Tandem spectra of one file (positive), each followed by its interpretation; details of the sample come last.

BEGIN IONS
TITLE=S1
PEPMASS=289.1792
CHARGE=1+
81.0704 86 C6H9+
119.0857 117 C9H11+
133.1010 86 C10H13+
147.1169 101 C11H15+
159.1166 90 C12H15+
220.9217 117
222.1569 96
229.1222 132 C15H17O2+ (C3H8O lost)
231.1373 134 C15H19O2+ (C3H6O lost)
243.1744 174 C17H23O+ (CH2O2 lost)
261.1842 91
271.1333 96
271.1688 289 C18H23O2+ (H2O lost)
289.1790 999 C18H25O3+ (precursor)
END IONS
Ion formula C18H25O3+; adduct and structure open. tR 8.9 min.

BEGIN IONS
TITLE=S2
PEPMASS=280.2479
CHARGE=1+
57.0706 120 C4H9+
71.0862 158 C5H11+
89.0602 643
107.0706 55 C4H11O3+
133.0860 116
151.0964 999 C6H15O4+
263.2214 145 C14H31O4+ (NH3 lost)
END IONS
Likely formula C14H30O4 ([M+NH4]+, ion C14H34NO4+). Likely class: Organooxygen compounds. tR 9.0 min.
Candidates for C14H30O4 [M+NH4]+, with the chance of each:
- 2-[2-(2-octoxyethoxy)ethoxy]ethanol, CCCCCCCCOCCOCCOCCO 43%
- none of these 57%

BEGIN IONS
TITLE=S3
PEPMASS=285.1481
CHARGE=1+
81.0705 96 C6H9+
95.0860 103 C7H11+
107.0859 102 C8H11+
109.0651 500 C7H9O+
119.0857 80 C9H11+
135.0804 231 C9H11O+
197.1323 158 C15H17+ (C3H4O3 lost)
224.1194 80
225.1271 509 C16H17O+ (C2H4O2 lost)
249.1846 246
253.1795 86
267.1377 999 C18H19O2+ (H2O lost)
267.1949 109
285.1479 443 C18H21O3+ (precursor)
END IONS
Ion formula C18H21O3+; adduct and structure open. tR 9.1 min.

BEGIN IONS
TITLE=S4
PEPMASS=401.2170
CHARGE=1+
55.0550 99 C4H7+
83.0496 82 C5H7O+
101.0600 149 C5H9O2+
109.1013 46 C8H13+
111.0443 352 C6H7O2+
129.0547 289 C6H9O3+
137.0959 36
147.0651 119 C6H11O4+
183.1017 93 C10H15O3+
201.1120 916 C10H17O4+
255.1593 93 C14H23O4+
273.1698 92 C14H25O5+
383.2200 36
401.2163 999 C20H33O8+ (precursor)
END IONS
Ion formula C20H33O8+; adduct and structure open. tR 9.1 min.

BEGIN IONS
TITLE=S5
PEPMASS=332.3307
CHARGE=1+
58.0659 65 C3H8N+
91.0547 198 C7H7+
95.0859 56 C7H11+
109.1015 41 C8H13+
135.1168 52 C10H15+
201.1637 48
216.0546 89
219.1740 43
237.1845 49
240.2684 167 C16H34N+ (C7H8 lost)
250.2524 38 C17H32N+ (C6H10 lost)
251.2003 131
265.1793 41
332.3307 999 C23H42N+ (precursor)
END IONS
Ion formula C23H42N+; adduct and structure open. Likely class: Benzene and substituted derivatives. tR 9.2 min.

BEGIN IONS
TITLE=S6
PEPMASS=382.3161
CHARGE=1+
57.0706 92 C4H9+
59.0498 999 C3H7O+
74.0970 22
100.0759 29
115.1119 244 C7H15O+
117.0913 104 C6H13O2+
173.1535 338 C10H21O2+
175.1327 31
217.8339 135
231.1955 27
341.1554 56
347.1834 35
365.1958 25
365.2895 203 C19H41O6+ (NH3 lost)
END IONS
Likely formula C19H40O6 ([M+NH4]+, ion C19H44NO6+). Likely class: Organooxygen compounds. tR 9.2 min.
Candidates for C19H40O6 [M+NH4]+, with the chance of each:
- 5,8,11,14-tetramethyl-4,7,10,13,16-pentaoxaicosan-2-ol, CCCCOCC(C)OCC(C)OCC(C)OCC(C)OCC(C)O 21%
- CCCCOC(C)COC(C)COC(C)COC(C)COC(C)CO 10%
- CC(C)COC(C)COC(C)COC(C)COC(C)COC(C)CO 6%
- none of these 63%

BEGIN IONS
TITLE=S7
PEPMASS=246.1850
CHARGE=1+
95.0859 163 C7H11+
105.0702 999 C8H9+
109.1015 258 C8H13+
119.0857 499 C9H11+
131.0855 70 C10H11+
145.1011 117 C11H13+
150.1358 57
169.1011 69 C13H13+ (C3H11NO lost)
187.1485 68 C14H19+ (C2H5NO lost)
201.1637 155 C15H21+ (CH3NO lost)
211.1483 114 C16H19+ (H2O + NH3 lost)
220.9224 111
229.1585 369 C16H21O+ (NH3 lost)
246.1851 652 C16H24NO+ (precursor)
END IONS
Ion formula C16H24NO+; adduct and structure open. tR 9.2 min.

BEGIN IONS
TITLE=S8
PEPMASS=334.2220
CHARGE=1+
69.0705 286 C5H9+
83.0860 248 C6H11+
111.0807 610 C7H11O+
129.0910 952 C7H13O2+
143.0703 584 C7H11O3+
143.1065 434 C8H15O2+
157.0858 284 C8H13O3+
157.1222 231 C9H17O2+
161.0806 239 C7H13O4+
165.0545 999 C9H9O3+
166.0579 815
175.0963 849 C8H15O4+
189.1119 422 C9H17O4+
293.1718 688
END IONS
Likely formula C16H28O6 ([M+NH4]+, ion C16H32NO6+). tR 9.3 min.

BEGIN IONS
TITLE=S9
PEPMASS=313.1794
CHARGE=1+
81.0705 128 C6H9+
95.0859 176 C7H11+
107.0861 101 C8H11+
109.1012 119 C8H13+
119.0856 98 C9H11+
121.1012 118 C9H13+
133.1013 96 C10H13+
135.1167 97 C10H15+
220.9201 123
235.1690 129
263.1641 130 C16H23O3+ (C4H2 lost)
295.1688 240 C20H23O2+ (H2O lost)
295.2260 97
313.1789 999 C20H25O3+ (precursor)
END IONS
Ion formula C20H25O3+; adduct and structure open. tR 9.3 min.

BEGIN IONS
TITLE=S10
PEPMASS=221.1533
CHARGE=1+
81.0705 98 C6H9+
95.0859 119 C7H11+
107.0858 94 C8H11+
119.0857 141 C9H11+
121.1013 172 C9H13+
133.1012 139 C10H13+ (C4H8O2 lost)
147.1167 94 C11H15+ (C3H6O2 lost)
161.0961 107 C11H13O+ (C3H8O lost)
161.1324 152 C12H17+ (C2H4O2 lost)
175.1480 227 C13H19+ (CH2O2 lost)
193.1586 177 C13H21O+ (CO lost)
203.1430 171 C14H19O+ (H2O lost)
203.1792 97
221.1534 999 C14H21O2+ (precursor)
END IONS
Level 3: related to the [M+H-2H2O]+ ion of 5-hydroxyculmorin, CC1(C)C(O)CCC2(C)C3C(O)CC2(C)C(O)C31, with +O -CH2 (+1.9793 Da). That gives C14H21O2+. Treat the relationship as a lead only. tR 9.3 min.

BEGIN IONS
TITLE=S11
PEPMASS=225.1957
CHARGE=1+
69.0706 27 C5H9+
81.0704 37 C6H9+
83.0861 51 C6H11+
95.0860 49 C7H11+
100.1124 232 C6H14N+
109.1014 54 C8H13+
123.1170 30 C9H15+
133.1013 29 C10H13+ (C3H12N2O lost)
143.1178 39 C7H15N2O+ (C6H10 lost)
147.1167 53 C11H15+ (C2H10N2O lost)
179.1794 25
193.1223 63
207.1169 27
225.1958 999 C13H25N2O+ (precursor)
END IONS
Likely formula C13H24N2O ([M+H]+, ion C13H25N2O+). tR 9.3 min.
Candidates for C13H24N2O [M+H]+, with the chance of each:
- Dicyclohexylurea, O=C(NC1CCCCC1)NC1CCCCC1 10%
- none of these 90%

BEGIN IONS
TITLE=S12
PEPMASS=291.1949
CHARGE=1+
95.0859 65 C7H11+
107.0858 69 C8H11+
119.0857 67 C9H11+
131.0856 62 C10H11+
133.1012 158 C10H13+
135.0804 89 C9H11O+
145.1011 68 C11H13+
147.0803 79 C10H11O+
161.0960 116 C11H13O+
215.8876 87
245.1898 273 C17H25O+ (CH2O2 lost)
255.1739 77 C18H23O+ (2 H2O lost)
273.1845 999 C18H25O2+ (H2O lost)
291.1948 299 C18H27O3+ (precursor)
END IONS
Level 3: related to the [M+H-H2O]+ ion of Prostaglandin A1, CCCCCC(O)C=CC1C=CC(=O)C1CCCCCCC(=O)O, with -C2H4 (-28.0313 Da). That gives C18H27O3+. The scaffold is a hypothesis. tR 9.5 min.

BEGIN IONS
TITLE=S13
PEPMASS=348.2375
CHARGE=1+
69.0705 426 C5H9+
83.0860 223 C6H11+
97.1016 267 C7H13+
111.0807 631 C7H11O+
125.0598 252 C7H9O2+
125.0962 467 C8H13O+
129.0910 999 C7H13O2+
143.0702 766 C7H11O3+
157.0859 331 C8H13O3+
175.0964 808 C8H15O4+
189.1120 686 C9H17O4+
203.1276 801 C10H19O4+
307.1875 304
317.1954 274 C16H29O6+ (CH5N lost)
END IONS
Likely formula C17H30O6 ([M+NH4]+, ion C17H34NO6+). tR 9.7 min.

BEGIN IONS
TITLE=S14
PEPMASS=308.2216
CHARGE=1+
71.0861 149 C5H11+
97.1015 65 C7H13+
98.9846 556
99.0808 141 C6H11O+
107.0859 70 C8H11+
125.0962 94 C8H13O+
155.0467 119
164.1069 270 C10H14NO+
189.1119 66
192.1381 999 C12H18NO+
211.1091 78
262.2157 67
290.2109 856 C18H28NO2+ (H2O lost)
308.2210 465 C18H30NO3+ (precursor)
END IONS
Likely formula C18H29NO3 ([M+H]+, ion C18H30NO3+). tR 9.8 min.

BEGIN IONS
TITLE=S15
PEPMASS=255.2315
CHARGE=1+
57.0706 683 C4H9+
69.0705 954 C5H9+
71.0862 516 C5H11+
81.0705 819 C6H9+
83.0861 830 C6H11+
95.0860 999 C7H11+
97.1016 848 C7H13+
107.0858 554 C8H11+
109.1015 485 C8H13+
121.1013 896 C9H13+
135.1169 670 C10H15+
177.1637 721 C13H21+ (C3H10O2 lost)
219.2106 906 C16H27+ (2 H2O lost)
237.2212 551 C16H29O+ (H2O lost)
END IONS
Ion formula C16H31O2+; adduct and structure open. tR 10.0 min.

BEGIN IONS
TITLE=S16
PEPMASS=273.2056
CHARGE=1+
69.0705 110 C5H9+
81.0704 164 C6H9+
83.0861 120 C6H11+
95.0860 311 C7H11+
97.1016 151 C7H13+
107.0858 127 C8H11+
109.1015 113
121.1014 257 C9H13+
135.1169 127 C10H15+
177.1637 512 C13H21+ (C2H8O4 lost)
187.1481 226 C14H19+ (CH10O4 lost)
195.1743 360 C13H23O+ (C2H6O3 lost)
259.1905 108 C14H27O4+ (CH2 lost)
273.2057 999 C15H29O4+ (precursor)
END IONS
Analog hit: 10-Methoxy-10-oxodecanoic acid | COC(=O)CCCCCCCCC(=O)O | [M+H]+ | delta +56.0626 | +C4H8. So [M+H]+ of C15H28O4. The scaffold is a hypothesis. tR 10.0 min.

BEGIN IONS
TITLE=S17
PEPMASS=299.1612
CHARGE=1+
55.0550 199 C4H7+
57.0706 537 C4H9+
83.0861 325 C6H11+
95.0859 63 C7H11+
98.9846 90 H4O4P+
101.0965 414 C6H13O+
127.1119 87 C8H15O+
142.1226 105
143.0103 119 C2H8O5P+
199.0729 999 C6H16O5P+
215.2742 175
249.1848 149
267.1952 69
299.1617 679 C12H28O6P+ (precursor)
END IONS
Bis(2-butoxyethyl) hydrogen phosphate, CCCCOCCOP(=O)(O)OCCOCCCC; C12H27O6P, [M+H]+. No standard was run. Likely class: Organic phosphoric acids and derivatives. tR 10.1 min.
Candidates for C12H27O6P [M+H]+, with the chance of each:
- Bis(2-butoxyethyl) hydrogen phosphate, CCCCOCCOP(=O)(O)OCCOCCCC 94%
- none of these 6%

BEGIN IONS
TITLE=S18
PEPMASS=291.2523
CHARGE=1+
57.0706 240 C4H9+
71.0862 277 C5H11+
83.0860 28
85.1017 285 C6H13+
89.0602 999
95.0860 23
99.1173 26
107.0706 59 C4H11O3+
109.1014 23
130.0863 84
133.0859 205
151.0964 416 C6H15O4+
245.1894 25
291.2524 39 C16H35O4+ (precursor)
END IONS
Likely formula C16H34O4 ([M+H]+, ion C16H35O4+). Likely class: Organooxygen compounds. tR 10.1 min.
Candidates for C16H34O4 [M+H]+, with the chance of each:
- 2-[2-(2-decoxyethoxy)ethoxy]ethanol, CCCCCCCCCCOCCOCCOCCO 30%
- 2-[2-[2-(8-methylnonoxy)ethoxy]ethoxy]ethanol, CC(C)CCCCCCCOCCOCCOCCO 16%
- 2-[2-[2-(7-methylnonoxy)ethoxy]ethoxy]ethanol, CCC(C)CCCCCCOCCOCCOCCO 6%
- 2-[2-[2-(3-methylnonoxy)ethoxy]ethoxy]ethanol, CCCCCCC(C)CCOCCOCCOCCO 6%
- none of these 42%

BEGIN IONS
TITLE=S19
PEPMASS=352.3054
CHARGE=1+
57.0706 217 C4H9+
71.0861 217 C5H11+
85.1017 316 C6H13+
89.0602 999
107.0709 63 C4H11O3+
130.0862 54
133.0859 398
177.1120 111
195.1227 600 C8H19O5+
229.2159 61
307.2264 75
311.1606 54
335.2788 895 C18H39O5+ (NH3 lost)
352.3019 168
END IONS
Likely formula C18H38O5 ([M+NH4]+, ion C18H42NO5+). Likely class: Organooxygen compounds. tR 10.1 min.
Candidates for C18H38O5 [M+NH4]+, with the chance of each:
- 2-[2-[2-(2-decoxyethoxy)ethoxy]ethoxy]ethanol, CCCCCCCCCCOCCOCCOCCOCCO 37%
- 2-[2-[2-[2-(8-methylnonoxy)ethoxy]ethoxy]ethoxy]ethanol, CC(C)CCCCCCCOCCOCCOCCOCCO 5%
- none of these 58%

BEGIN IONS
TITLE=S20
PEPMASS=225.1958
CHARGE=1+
57.0706 27 C4H9+
67.0549 32 C5H7+
69.0706 33 C5H9+
81.0704 77 C6H9+
83.0861 86 C6H11+
95.0860 123 C7H11+
97.1016 36 C7H13+
99.0808 34 C6H11O+
100.1125 258 C6H14N+
109.1015 89 C8H13+
123.1169 44 C9H15+
143.1178 60 C7H15N2O+ (C6H10 lost)
179.1793 26
225.1959 999 C13H25N2O+ (precursor)
END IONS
Likely formula C13H24N2O ([M+H]+, ion C13H25N2O+). tR 10.2 min.
Candidates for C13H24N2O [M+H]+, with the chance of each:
- Dicyclohexylurea, O=C(NC1CCCCC1)NC1CCCCC1 11%
- none of these 89%

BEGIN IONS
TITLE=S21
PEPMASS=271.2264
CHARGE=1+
57.0706 303 C4H9+
69.0705 550 C5H9+
81.0704 459 C6H9+
83.0860 528 C6H11+
85.1016 409 C6H13+
95.0859 778 C7H11+
97.1015 612 C7H13+
109.1014 749 C8H13+
113.0962 605 C7H13O+
123.1169 577 C9H15+
137.1324 302
217.1949 451 C16H25+ (3 H2O lost)
235.2050 305 C16H27O+ (2 H2O lost)
271.2266 999 C16H31O3+ (precursor)
END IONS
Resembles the [M+H-H2O]+ spectrum of 9,10-Dihydroxystearic acid (CCCCCCCCC(O)C(O)CCCCCCCC(=O)O, m/z 299.2581); the precursor differs by -C2H4. That gives C16H31O3+. Treat the relationship as a lead only. tR 10.2 min.

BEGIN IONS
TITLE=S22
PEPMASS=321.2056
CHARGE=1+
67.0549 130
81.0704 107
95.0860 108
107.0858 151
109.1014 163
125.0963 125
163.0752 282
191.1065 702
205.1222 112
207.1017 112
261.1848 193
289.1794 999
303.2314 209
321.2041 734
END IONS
Unassigned. tR 10.3 min.

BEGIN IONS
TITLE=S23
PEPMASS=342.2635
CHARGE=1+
57.0706 76 C4H9+
69.0706 76 C5H9+
71.0862 73 C5H11+
81.0341 577 C5H5O+
83.0861 87 C6H11+
121.1015 73 C9H13+
179.1066 963 C11H15O2+
193.1222 141
211.1328 999 C12H19O3+
225.1482 169 C13H21O3+
275.2002 132 C18H27O2+ (CH9NO2 lost)
278.1839 79
293.2108 90 C18H29O3+ (CH7NO lost)
307.2271 83 C19H31O3+ (H2O + NH3 lost)
END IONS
Ion formula C19H36NO4+; adduct and structure open. tR 10.3 min.

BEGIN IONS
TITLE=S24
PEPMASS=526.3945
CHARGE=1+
69.0704 34
81.0704 35
89.0602 129 C4H9O2+
100.1126 82
107.0859 36
109.1016 48 C8H13+
111.0806 46 C7H11O+
121.1015 38
133.0860 90 C6H13O3+
133.1012 41 C10H13+
135.1167 34
218.0369 386
227.2003 999 C14H27O2+
327.1994 33
END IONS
Likely formula C26H52O9 ([M+NH4]+, ion C26H56NO9+). tR 10.4 min.
Candidates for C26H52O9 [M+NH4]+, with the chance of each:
- CCCCCCCCCCCC(=O)OCCOCCOCCOCCOCCOCCOCCO 48%
- none of these 52%

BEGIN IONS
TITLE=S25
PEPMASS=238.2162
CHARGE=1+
82.0657 16
93.0703 17
95.0860 13
100.1125 97 C6H14N+
121.1013 104 C9H13+
138.1277 556 C9H16N+
216.0935 43
238.2163 999 C15H28NO+ (precursor)
END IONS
Likely formula C15H27NO ([M+H]+, ion C15H28NO+). tR 10.4 min.

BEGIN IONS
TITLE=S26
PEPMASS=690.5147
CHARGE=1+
60.0451 294 C2H6NO+
81.0704 82 C6H9+
85.0289 115 C4H5O2+
95.0860 81 C7H11+
113.0236 80 C5H5O3+
131.0339 98 C5H7O4+
155.0338 104 C7H7O4+
173.0444 111 C7H9O5+
266.2839 133 C18H36N+
284.2945 999 C18H38NO+
326.3052 128 C20H40NO2+
474.3423 497 C25H48NO7+
500.4668 127 C30H62NO4+
690.5145 215 C37H72NO10+ (precursor)
END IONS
Ion C37H72NO10+; neutral C37H71NO10, RDBE 3; structure open. tR 10.5 min.

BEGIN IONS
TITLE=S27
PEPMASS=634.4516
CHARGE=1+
57.0707 128 C4H9+
71.0862 350 C5H11+
85.1017 250 C6H13+
87.0446 165 C4H7O2+
89.0602 999 C4H9O2+
121.0650 152 C8H9O+
133.0860 798 C6H13O3+
165.0910 108 C10H13O2+
177.1120 214 C8H17O4+
247.2055 299 C17H27O+
291.2316 455 C19H31O2+
454.3598 104
617.4257 307 C33H61O10+ (NH3 lost)
634.4521 208 C33H64NO10+ (precursor)
END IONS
Ion formula C33H64NO10+; adduct and structure open. tR 10.5 min.

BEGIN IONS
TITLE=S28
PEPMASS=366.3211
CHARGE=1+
57.0706 237 C4H9+
71.0862 184 C5H11+
85.1017 185 C6H13+
89.0602 999
99.1173 35
107.0707 95 C4H11O3+
130.0864 58
133.0860 474
151.0964 81 C6H15O4+
177.1119 121
195.1226 713 C8H19O5+
243.2320 45
349.2946 787 C19H41O5+ (NH3 lost)
366.3158 57
END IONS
Likely formula C19H40O5 ([M+NH4]+, ion C19H44NO5+). Likely class: Organooxygen compounds. tR 10.5 min.
Candidates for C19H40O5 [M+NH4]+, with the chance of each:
- 2-[2-[2-(2-undecoxyethoxy)ethoxy]ethoxy]ethanol, CCCCCCCCCCCOCCOCCOCCOCCO 50%
- 2-[2-[2-[2-(9-methyldecoxy)ethoxy]ethoxy]ethoxy]ethanol, CC(C)CCCCCCCCOCCOCCOCCOCCO 4%
- none of these 46%

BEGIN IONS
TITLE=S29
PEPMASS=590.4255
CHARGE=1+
57.0706 167 C4H9+
71.0862 392 C5H11+
85.1017 266 C6H13+
87.0446 144 C4H7O2+
89.0602 999
121.0649 193 C8H9O+
133.0859 810
165.0910 178 C10H13O2+
177.1120 225
247.2054 301 C17H27O+
291.2315 487 C19H31O2+
447.2584 141 C22H39O9+
573.3993 395 C31H57O9+ (NH3 lost)
590.4272 172 C31H60NO9+ (precursor)
END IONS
Ion formula C31H60NO9+; adduct and structure open. Likely class: Phenol ethers. tR 10.5 min.

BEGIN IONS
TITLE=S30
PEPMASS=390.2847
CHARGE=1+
83.0861 113 C6H11+
97.1016 244 C7H13+
107.0858 114 C8H11+
121.1013 126 C9H13+
125.0962 457 C8H13O+
135.0804 105 C9H11O+
139.1117 226 C9H15O+
153.0909 119 C9H13O2+
189.1120 198 C9H17O4+
203.1276 999 C10H19O4+
216.1632 94
217.1432 417 C11H21O4+
231.1590 100 C12H23O4+
359.2424 292 C19H35O6+ (CH5N lost)
END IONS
Ion formula C20H40NO6+; adduct and structure open. Likely class: Fatty Acyls. tR 10.5 min.

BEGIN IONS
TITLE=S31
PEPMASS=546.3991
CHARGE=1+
57.0706 134 C4H9+
71.0862 386 C5H11+
85.1017 251 C6H13+
89.0602 999
121.0649 281 C8H9O+
133.0859 708
165.0910 269 C10H13O2+
177.1120 222
209.1170 127 C12H17O3+
216.2721 163
247.2054 293 C17H27O+
291.2315 415 C19H31O2+
403.2324 313 C20H35O8+
529.3732 532 C29H53O8+ (NH3 lost)
END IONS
Ion formula C29H56NO8+; adduct and structure open. Likely class: Benzene and substituted derivatives. tR 10.5 min.

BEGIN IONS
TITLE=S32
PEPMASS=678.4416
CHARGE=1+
69.0705 48 C5H9+
81.0704 61 C6H9+
83.0860 82 C6H11+
95.0858 52 C7H11+
97.1015 158 C7H13+
107.0858 52 C8H11+
121.1014 59 C9H13+
125.0962 224 C8H13O+
171.1013 64 C9H15O3+
189.1120 276 C9H17O4+
227.1275 698 C12H19O4+
245.1382 716 C12H21O5+
311.2577 999 C19H35O3+
481.3522 891 C28H49O6+
END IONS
Likely formula C34H60O12 ([M+NH4]+, ion C34H64NO12+). tR 10.6 min.

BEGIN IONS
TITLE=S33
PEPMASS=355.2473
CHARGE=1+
95.0859 192 C7H11+
113.0963 163 C7H13O+
121.1013 123 C9H13+
135.1170 123 C10H15+
179.1064 119 C11H15O2+
181.1224 170 C11H17O2+
211.1324 127 C12H19O3+
263.2003 298 C17H27O2+ (C3H8O3 lost)
291.1952 999 C18H27O3+ (C2H8O2 lost)
291.2315 164 C19H31O2+ (CH2O2 + H2O lost)
305.2470 138
323.2213 676 C19H31O4+ (CH4O lost)
323.2561 148
355.2459 361 C20H35O5+ (precursor)
END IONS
Likely formula C20H34O5 ([M+H]+, ion C20H35O5+). tR 10.6 min.

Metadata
Source given for the study: environmental samples
Preparation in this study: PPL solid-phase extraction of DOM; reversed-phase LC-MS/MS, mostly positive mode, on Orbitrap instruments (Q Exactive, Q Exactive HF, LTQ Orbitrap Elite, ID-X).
Run details: extract: PPL solid-phase extraction; material: algae extract 45% in marine DOM; method: laboratory 8
Title: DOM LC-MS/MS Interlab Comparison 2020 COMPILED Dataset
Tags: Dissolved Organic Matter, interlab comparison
